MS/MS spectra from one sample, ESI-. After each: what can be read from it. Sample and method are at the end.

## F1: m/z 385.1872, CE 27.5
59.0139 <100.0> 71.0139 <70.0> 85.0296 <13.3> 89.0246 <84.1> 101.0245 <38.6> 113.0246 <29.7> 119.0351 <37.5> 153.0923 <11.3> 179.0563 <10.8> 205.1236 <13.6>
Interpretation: Ion C19H29O8-, likely [M-H]- of C19H30O8; structure open. Estimated probability 0.99.
Fragment ions: m/z 59.0139 C2H3O2- | m/z 71.0139 C3H3O2- | m/z 85.0296 C4H5O2- | m/z 89.0246 C3H5O3- | m/z 101.0245 C4H5O3- | m/z 113.0246 C5H5O3- | m/z 119.0351 C4H7O4- | m/z 153.0923 C9H13O2- | m/z 179.0563 C6H11O6- | m/z 205.1236 C13H17O2-

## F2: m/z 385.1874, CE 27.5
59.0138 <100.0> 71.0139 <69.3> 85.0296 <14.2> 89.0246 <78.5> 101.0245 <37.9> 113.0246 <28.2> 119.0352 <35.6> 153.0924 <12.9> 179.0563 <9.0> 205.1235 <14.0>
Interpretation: Ion C19H29O8-, likely [M-H]- of C19H30O8; structure open. Estimated probability 0.99.
Fragment ions: m/z 59.0138 C2H3O2- | m/z 71.0139 C3H3O2- | m/z 85.0296 C4H5O2- | m/z 89.0246 C3H5O3- | m/z 101.0245 C4H5O3- | m/z 113.0246 C5H5O3- | m/z 119.0352 C4H7O4- | m/z 153.0924 C9H13O2- | m/z 179.0563 C6H11O6- | m/z 205.1235 C13H17O2-

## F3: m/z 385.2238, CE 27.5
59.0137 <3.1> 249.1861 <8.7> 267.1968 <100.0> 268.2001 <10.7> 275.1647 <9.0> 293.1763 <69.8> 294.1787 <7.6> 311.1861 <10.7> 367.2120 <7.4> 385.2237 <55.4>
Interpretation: Composition C20H33O7-; not identified further. Estimated probability 1.00.
Fragment ions: m/z 249.1861 C16H25O2- | m/z 267.1968 C16H27O3- | m/z 293.1763 C17H25O4- (loss of C3H8O3) | m/z 385.2237 C20H33O7- precursor

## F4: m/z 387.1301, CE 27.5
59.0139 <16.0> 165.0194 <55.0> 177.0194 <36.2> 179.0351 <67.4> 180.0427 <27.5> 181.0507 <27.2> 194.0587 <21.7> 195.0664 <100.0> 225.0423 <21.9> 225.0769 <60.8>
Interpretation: Ion C17H23O10-, likely [M-H]- of C17H24O10; structure open. Estimated probability 0.98.
Fragment ions: m/z 59.0139 C2H3O2- | m/z 165.0194 C8H5O4- | m/z 177.0194 C9H5O4- | m/z 179.0351 C9H7O4- | m/z 180.0427 C9H8O4-• | m/z 181.0507 C9H9O4- | m/z 194.0587 C10H10O4-• | m/z 195.0664 C10H11O4- | m/z 225.0769 C11H13O5-

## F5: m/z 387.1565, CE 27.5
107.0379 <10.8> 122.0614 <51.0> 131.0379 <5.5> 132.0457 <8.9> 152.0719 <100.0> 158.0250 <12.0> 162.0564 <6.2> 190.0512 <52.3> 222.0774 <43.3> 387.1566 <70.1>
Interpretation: Ion C20H23N2O6-, likely [M-H]- of C20H24N2O6; structure open. Estimated probability 0.98.
Fragment ions: m/z 107.0379 C6H5NO-• | m/z 122.0614 C7H8NO- | m/z 132.0457 C8H6NO- | m/z 152.0719 C8H10NO2- | m/z 162.0564 C9H8NO2- | m/z 190.0512 C10H8NO3- | m/z 222.0774 C11H12NO4- | m/z 387.1566 C20H23N2O6- precursor

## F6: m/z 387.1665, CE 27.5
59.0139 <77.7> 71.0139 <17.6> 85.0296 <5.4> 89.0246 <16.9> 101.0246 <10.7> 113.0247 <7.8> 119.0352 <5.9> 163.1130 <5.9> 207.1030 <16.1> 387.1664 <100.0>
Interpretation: Ion C18H27O9-, likely [M-H]- of C18H28O9; structure open. Class: Fatty Acyls. Estimated probability 0.99.
Possible structures for C18H28O9 [M-H]- (probability): 12:4+3O fatty acyl hexoside, O=C(O)CC1CCC(=O)C1CC=CCCOC1OC(CO)C(O)C(O)C1O (0.30) | CC=CC(CC1C(=O)CCC1CC(=O)O)OC1OC(CO)C(O)C(O)C1O (0.07) | beta-Glucopyranosyl-11-hydroxyjasmonic acid, CC(C=CCC1C(=O)CCC1CC(=O)O)OC1OC(CO)C(O)C(O)C1O (0.05) | O=C(O)CC1CCC(=O)C1CC=CCCOC1C(CO)OC(O)C(O)C1O (0.04) | CCC=CCC1C(=O)CC(OC2OC(CO)C(O)C(O)C2O)C1CC(=O)O (0.04) | none of these (0.50)
Fragment ions: m/z 59.0139 C2H3O2- | m/z 71.0139 C3H3O2- | m/z 85.0296 C4H5O2- | m/z 89.0246 C3H5O3- | m/z 101.0246 C4H5O3- | m/z 113.0247 C5H5O3- | m/z 119.0352 C4H7O4- | m/z 163.1130 C11H15O- | m/z 207.1030 C12H15O3- | m/z 387.1664 C18H27O9- precursor

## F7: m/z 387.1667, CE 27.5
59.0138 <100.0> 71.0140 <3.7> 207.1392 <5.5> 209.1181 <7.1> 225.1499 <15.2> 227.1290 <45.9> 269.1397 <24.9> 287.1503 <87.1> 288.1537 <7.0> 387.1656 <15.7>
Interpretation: Ion C18H27O9-, likely [M-H]- of C18H28O9; structure open. Estimated probability 0.98.
Fragment ions: m/z 59.0138 C2H3O2- | m/z 207.1392 C13H19O2- | m/z 209.1181 C12H17O3- | m/z 225.1499 C13H21O3- | m/z 227.1290 C12H19O4- | m/z 269.1397 C14H21O5- | m/z 287.1503 C14H23O6- | m/z 387.1656 C18H27O9- precursor

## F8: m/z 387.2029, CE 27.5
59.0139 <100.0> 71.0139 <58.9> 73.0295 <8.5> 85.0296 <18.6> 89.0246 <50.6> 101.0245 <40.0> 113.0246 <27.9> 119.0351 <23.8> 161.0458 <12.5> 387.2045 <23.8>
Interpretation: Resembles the [M-H]- spectrum of 2-(6-hydroxy-2,6-dimethylocta-2,7-dienoxy)-6-(hydroxymethyl)oxane-3,4,5-triol (C=CC(C)(O)CCC=C(C)COC1OC(CO)C(O)C(O)C1O, m/z 331.1762); the precursor differs by +C3H4O. Formula C19H32O8, [M-H]-.
Fragment ions: m/z 59.0139 C2H3O2- | m/z 71.0139 C3H3O2- | m/z 73.0295 C3H5O2- | m/z 85.0296 C4H5O2- | m/z 89.0246 C3H5O3- | m/z 101.0245 C4H5O3- | m/z 113.0246 C5H5O3- | m/z 119.0351 C4H7O4- | m/z 161.0458 C6H9O5- | m/z 387.2045 C19H31O8- precursor

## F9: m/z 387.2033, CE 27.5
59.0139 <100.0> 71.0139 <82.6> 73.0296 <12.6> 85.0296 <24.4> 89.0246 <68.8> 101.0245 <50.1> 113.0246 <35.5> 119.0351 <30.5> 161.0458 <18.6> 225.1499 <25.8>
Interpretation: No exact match. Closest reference: 2-(6-hydroxy-2,6-dimethylocta-2,7-dienoxy)-6-(hydroxymethyl)oxane-3,4,5-triol, C=CC(C)(O)CCC=C(C)COC1OC(CO)C(O)C(O)C1O ([M-H]- 331.1762), shifted by +56.0262 (+C3H4O). Formula C19H32O8, [M-H]-.
Fragment ions: m/z 59.0139 C2H3O2- | m/z 71.0139 C3H3O2- | m/z 73.0296 C3H5O2- | m/z 85.0296 C4H5O2- | m/z 89.0246 C3H5O3- | m/z 101.0245 C4H5O3- | m/z 113.0246 C5H5O3- | m/z 119.0351 C4H7O4- | m/z 161.0458 C6H9O5- | m/z 225.1499 C13H21O3-

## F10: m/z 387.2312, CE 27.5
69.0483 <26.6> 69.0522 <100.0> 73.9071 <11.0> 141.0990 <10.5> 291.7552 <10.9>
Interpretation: Unassigned.

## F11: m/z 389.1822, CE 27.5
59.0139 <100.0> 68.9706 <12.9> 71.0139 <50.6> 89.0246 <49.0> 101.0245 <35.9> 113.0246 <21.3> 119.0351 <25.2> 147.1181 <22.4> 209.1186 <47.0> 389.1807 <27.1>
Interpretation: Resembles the [M-H]- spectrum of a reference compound (CC(C)=CCc1cc(OC2OC(CO)C(O)C(O)C2O)cc(CC=C(C)C)c1C(O)C(=O)O, m/z 465.2130); the precursor differs by -C6H4. That gives C18H30O9 ([M-H]-). The link is tentative.
Fragment ions: m/z 59.0139 C2H3O2- | m/z 71.0139 C3H3O2- | m/z 89.0246 C3H5O3- | m/z 101.0245 C4H5O3- | m/z 113.0246 C5H5O3- | m/z 119.0351 C4H7O4- | m/z 209.1186 C12H17O3- | m/z 389.1807 C18H29O9- precursor

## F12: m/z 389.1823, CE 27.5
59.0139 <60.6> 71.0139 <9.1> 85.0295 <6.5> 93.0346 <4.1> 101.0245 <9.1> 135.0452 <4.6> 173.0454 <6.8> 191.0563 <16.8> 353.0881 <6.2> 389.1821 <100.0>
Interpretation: Ion C18H29O9-, likely [M-H]- of C18H30O9; structure open. Estimated probability 0.98.
Fragment ions: m/z 59.0139 C2H3O2- | m/z 71.0139 C3H3O2- | m/z 85.0295 C4H5O2- | m/z 93.0346 C6H5O- | m/z 101.0245 C4H5O3- | m/z 135.0452 C8H7O2- | m/z 173.0454 C7H9O5- | m/z 191.0563 C7H11O6- | m/z 389.1821 C18H29O9- precursor

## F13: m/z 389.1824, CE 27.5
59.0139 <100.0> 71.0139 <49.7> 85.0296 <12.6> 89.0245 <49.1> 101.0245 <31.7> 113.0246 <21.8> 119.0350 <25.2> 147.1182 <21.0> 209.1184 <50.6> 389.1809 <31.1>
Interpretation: Level 3: related to the [M-H]- ion of a known compound, CC(C)=CCc1cc(OC2OC(CO)C(O)C(O)C2O)cc(CC=C(C)C)c1C(O)C(=O)O, with -C6H4 (-76.0313 Da). That gives C18H30O9 ([M-H]-). The link is tentative.
Fragment ions: m/z 59.0139 C2H3O2- | m/z 71.0139 C3H3O2- | m/z 85.0296 C4H5O2- | m/z 89.0245 C3H5O3- | m/z 101.0245 C4H5O3- | m/z 113.0246 C5H5O3- | m/z 119.0350 C4H7O4- | m/z 209.1184 C12H17O3- | m/z 389.1809 C18H29O9- precursor

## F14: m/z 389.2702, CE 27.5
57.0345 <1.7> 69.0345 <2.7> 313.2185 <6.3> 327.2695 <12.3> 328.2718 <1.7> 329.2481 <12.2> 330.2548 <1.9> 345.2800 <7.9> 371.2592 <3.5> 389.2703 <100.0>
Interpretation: Composition C24H37O4-; not identified further. Estimated probability 1.00.
Fragment ions: m/z 57.0345 C3H5O- | m/z 69.0345 C4H5O- | m/z 313.2185 C21H29O2- (loss of C3H8O2) | m/z 327.2695 C23H35O- (loss of CH2O3) | m/z 345.2800 C23H37O2- (loss of CO2) | m/z 371.2592 C24H35O3- (loss of H2O) | m/z 389.2703 C24H37O4- precursor

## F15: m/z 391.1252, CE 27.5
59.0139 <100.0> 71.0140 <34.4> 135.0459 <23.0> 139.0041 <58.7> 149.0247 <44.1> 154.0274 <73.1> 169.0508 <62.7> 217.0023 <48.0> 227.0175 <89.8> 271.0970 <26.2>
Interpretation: Composition C16H23O11-; not identified further. Estimated probability 0.93.
Fragment ions: m/z 59.0139 C2H3O2- | m/z 71.0140 C3H3O2- | m/z 135.0459 C8H7O2- | m/z 149.0247 C8H5O3- | m/z 154.0274 C7H6O4-• | m/z 169.0508 C8H9O4-

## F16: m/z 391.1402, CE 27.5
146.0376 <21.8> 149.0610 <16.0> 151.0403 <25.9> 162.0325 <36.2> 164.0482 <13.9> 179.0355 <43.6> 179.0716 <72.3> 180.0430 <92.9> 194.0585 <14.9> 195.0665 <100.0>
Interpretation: Composition C20H23O8-; not identified further. Estimated probability 0.99.
Fragment ions: m/z 146.0376 C9H6O2-• | m/z 149.0610 C9H9O2- | m/z 151.0403 C8H7O3- | m/z 162.0325 C9H6O3-• | m/z 164.0482 C9H8O3-• | m/z 179.0355 C9H7O4- | m/z 179.0716 C10H11O3- | m/z 180.0430 C9H8O4-• | m/z 194.0585 C10H10O4-• | m/z 195.0665 C10H11O4-

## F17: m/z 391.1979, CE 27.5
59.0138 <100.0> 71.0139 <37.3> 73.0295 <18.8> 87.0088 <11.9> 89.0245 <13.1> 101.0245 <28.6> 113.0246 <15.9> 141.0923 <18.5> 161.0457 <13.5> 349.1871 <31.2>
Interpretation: Ion C18H31O9-, likely [M-H]- of C18H32O9; structure open. Class: Prenol lipids. Estimated probability 0.96.
Fragment ions: m/z 59.0138 C2H3O2- | m/z 71.0139 C3H3O2- | m/z 73.0295 C3H5O2- | m/z 87.0088 C3H3O3- | m/z 89.0245 C3H5O3- | m/z 101.0245 C4H5O3- | m/z 113.0246 C5H5O3- | m/z 141.0923 C8H13O2- | m/z 161.0457 C6H9O5- | m/z 349.1871 C16H29O8- (loss of C2H2O)

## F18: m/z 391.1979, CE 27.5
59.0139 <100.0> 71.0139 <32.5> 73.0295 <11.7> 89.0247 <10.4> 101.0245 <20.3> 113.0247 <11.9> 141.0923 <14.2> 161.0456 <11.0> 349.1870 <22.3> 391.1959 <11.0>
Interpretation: Ion C18H31O9-, likely [M-H]- of C18H32O9; structure open. Class: Prenol lipids. Estimated probability 0.96.
Fragment ions: m/z 59.0139 C2H3O2- | m/z 71.0139 C3H3O2- | m/z 73.0295 C3H5O2- | m/z 89.0247 C3H5O3- | m/z 101.0245 C4H5O3- | m/z 113.0247 C5H5O3- | m/z 141.0923 C8H13O2- | m/z 161.0456 C6H9O5- | m/z 349.1870 C16H29O8- (loss of C2H2O) | m/z 391.1959 C18H31O9- precursor

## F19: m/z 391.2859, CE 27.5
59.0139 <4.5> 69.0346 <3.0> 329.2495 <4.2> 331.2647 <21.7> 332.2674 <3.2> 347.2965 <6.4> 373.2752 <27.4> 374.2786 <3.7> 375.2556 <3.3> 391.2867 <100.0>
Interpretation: Composition C24H39O4-; not identified further. Class: Steroids and steroid derivatives. Estimated probability 1.00.
Fragment ions: m/z 59.0139 C2H3O2- | m/z 69.0346 C4H5O- | m/z 329.2495 C22H33O2- (loss of C2H6O2) | m/z 331.2647 C22H35O2- (loss of C2H4O2) | m/z 347.2965 C23H39O2- (loss of CO2) | m/z 373.2752 C24H37O3- (loss of H2O) | m/z 375.2556 C23H35O4- (loss of CH4) | m/z 391.2867 C24H39O4- precursor

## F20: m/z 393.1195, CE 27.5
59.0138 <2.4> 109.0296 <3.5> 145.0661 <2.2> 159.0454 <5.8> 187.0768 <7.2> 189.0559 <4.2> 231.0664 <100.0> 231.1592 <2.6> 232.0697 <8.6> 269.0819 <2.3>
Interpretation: Ion C19H21O9-, likely [M-H]- of C19H22O9; structure open. Estimated probability 0.96.
Fragment ions: m/z 159.0454 C10H7O2- | m/z 187.0768 C12H11O2- | m/z 189.0559 C11H9O3- | m/z 231.0664 C13H11O4-

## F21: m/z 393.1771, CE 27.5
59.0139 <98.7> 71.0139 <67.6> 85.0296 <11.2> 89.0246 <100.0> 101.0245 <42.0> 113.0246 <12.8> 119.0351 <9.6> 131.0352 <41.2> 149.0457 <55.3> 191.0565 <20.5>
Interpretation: Composition C17H29O10-; not identified further. Class: Fatty Acyls. Estimated probability 1.00.
Fragment ions: m/z 59.0139 C2H3O2- | m/z 71.0139 C3H3O2- | m/z 85.0296 C4H5O2- | m/z 89.0246 C3H5O3- | m/z 101.0245 C4H5O3- | m/z 113.0246 C5H5O3- | m/z 119.0351 C4H7O4- | m/z 131.0352 C5H7O4- | m/z 149.0457 C5H9O5- | m/z 191.0565 C7H11O6-

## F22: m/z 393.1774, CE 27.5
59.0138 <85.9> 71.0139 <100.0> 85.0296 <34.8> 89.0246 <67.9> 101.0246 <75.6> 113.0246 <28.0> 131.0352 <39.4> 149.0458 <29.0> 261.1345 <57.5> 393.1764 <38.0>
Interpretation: Composition C17H29O10-; not identified further. Class: Fatty Acyls. Estimated probability 1.00.
Fragment ions: m/z 59.0138 C2H3O2- | m/z 71.0139 C3H3O2- | m/z 85.0296 C4H5O2- | m/z 89.0246 C3H5O3- | m/z 101.0246 C4H5O3- | m/z 113.0246 C5H5O3- | m/z 131.0352 C5H7O4- | m/z 149.0458 C5H9O5- | m/z 261.1345 C12H21O6- | m/z 393.1764 C17H29O10- precursor

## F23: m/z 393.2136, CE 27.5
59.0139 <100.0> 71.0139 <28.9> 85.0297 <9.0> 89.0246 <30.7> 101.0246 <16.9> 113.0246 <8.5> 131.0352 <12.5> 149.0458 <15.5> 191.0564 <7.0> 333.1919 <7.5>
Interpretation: Composition C18H33O9-; not identified further. Estimated probability 0.98.
Fragment ions: m/z 59.0139 C2H3O2- | m/z 71.0139 C3H3O2- | m/z 85.0297 C4H5O2- | m/z 89.0246 C3H5O3- | m/z 101.0246 C4H5O3- | m/z 113.0246 C5H5O3- | m/z 131.0352 C5H7O4- | m/z 149.0458 C5H9O5- | m/z 191.0564 C7H11O6- | m/z 333.1919 C16H29O7- (loss of C2H4O2)

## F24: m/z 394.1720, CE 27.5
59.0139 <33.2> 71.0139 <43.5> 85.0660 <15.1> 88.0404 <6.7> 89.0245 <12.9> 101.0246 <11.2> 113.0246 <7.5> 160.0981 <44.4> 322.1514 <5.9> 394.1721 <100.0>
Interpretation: Ion C16H28NO10-, likely [M-H]- of C16H29NO10; structure open. Estimated probability 0.99.
Fragment ions: m/z 59.0139 C2H3O2- | m/z 71.0139 C3H3O2- | m/z 85.0660 C5H9O- | m/z 88.0404 C3H6NO2- | m/z 89.0245 C3H5O3- | m/z 101.0246 C4H5O3- | m/z 113.0246 C5H5O3- | m/z 160.0981 C7H14NO3- | m/z 322.1514 C13H24NO8- (loss of C3H4O2) | m/z 394.1721 C16H28NO10- precursor

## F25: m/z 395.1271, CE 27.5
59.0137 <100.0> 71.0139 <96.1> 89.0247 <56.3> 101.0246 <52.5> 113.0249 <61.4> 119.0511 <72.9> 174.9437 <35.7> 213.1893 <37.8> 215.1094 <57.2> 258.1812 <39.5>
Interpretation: Composition C20H24ClO6-; not identified further. Estimated probability 0.92.
Possible structures for C20H24O6 [M+Cl]- (probability): 6-(hydroxymethyl)-3,4-bis(phenylmethoxy)oxane-2,5-diol, OCC1OC(O)C(OCc2ccccc2)C(OCc2ccccc2)C1O (0.13) | none of these (0.87)
Fragment ions: m/z 59.0137 C2H3O2- | m/z 71.0139 C3H3O2- | m/z 89.0247 C3H5O3- | m/z 101.0246 C4H5O3- | m/z 113.0249 C5H5O3- | m/z 119.0511 C8H7O-

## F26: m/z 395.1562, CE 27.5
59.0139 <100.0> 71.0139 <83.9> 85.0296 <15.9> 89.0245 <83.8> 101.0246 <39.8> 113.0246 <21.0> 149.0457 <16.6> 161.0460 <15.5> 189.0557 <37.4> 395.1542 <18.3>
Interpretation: Composition C16H27O11-; not identified further. Estimated probability 1.00.
Fragment ions: m/z 59.0139 C2H3O2- | m/z 71.0139 C3H3O2- | m/z 85.0296 C4H5O2- | m/z 89.0245 C3H5O3- | m/z 101.0246 C4H5O3- | m/z 113.0246 C5H5O3- | m/z 149.0457 C5H9O5- | m/z 161.0460 C6H9O5- | m/z 189.0557 C11H9O3- | m/z 395.1542 C16H27O11- precursor

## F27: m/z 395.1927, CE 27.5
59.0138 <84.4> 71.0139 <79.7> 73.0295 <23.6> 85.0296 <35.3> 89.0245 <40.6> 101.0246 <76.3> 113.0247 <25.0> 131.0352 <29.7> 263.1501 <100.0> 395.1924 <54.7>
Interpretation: Composition C17H31O10-; not identified further. Class: Fatty Acyls. Estimated probability 1.00.
Fragment ions: m/z 59.0138 C2H3O2- | m/z 71.0139 C3H3O2- | m/z 73.0295 C3H5O2- | m/z 85.0296 C4H5O2- | m/z 89.0245 C3H5O3- | m/z 101.0246 C4H5O3- | m/z 113.0247 C5H5O3- | m/z 131.0352 C5H7O4- | m/z 263.1501 C12H23O6- | m/z 395.1924 C17H31O10- precursor

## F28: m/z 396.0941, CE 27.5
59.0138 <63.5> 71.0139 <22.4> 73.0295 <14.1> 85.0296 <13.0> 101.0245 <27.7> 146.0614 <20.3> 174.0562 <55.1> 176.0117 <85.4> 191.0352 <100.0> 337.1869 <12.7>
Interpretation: Formula only (level 4): C17H19NO10, [M-H]-.
Fragment ions: m/z 59.0138 C2H3O2- | m/z 71.0139 C3H3O2- | m/z 73.0295 C3H5O2- | m/z 85.0296 C4H5O2- | m/z 101.0245 C4H5O3- | m/z 146.0614 C9H8NO- | m/z 174.0562 C10H8NO2- | m/z 191.0352 C10H7O4-

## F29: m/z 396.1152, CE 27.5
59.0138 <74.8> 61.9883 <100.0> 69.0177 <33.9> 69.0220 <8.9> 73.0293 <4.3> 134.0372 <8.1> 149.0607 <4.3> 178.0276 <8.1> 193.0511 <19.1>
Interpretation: Not annotated.

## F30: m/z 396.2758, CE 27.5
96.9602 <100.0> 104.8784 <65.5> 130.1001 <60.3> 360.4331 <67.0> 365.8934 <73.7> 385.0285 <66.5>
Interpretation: Not annotated.

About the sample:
Species named by the depositors: Platycodon grandiflorus
Mass spectrometer: Q Exactive
Data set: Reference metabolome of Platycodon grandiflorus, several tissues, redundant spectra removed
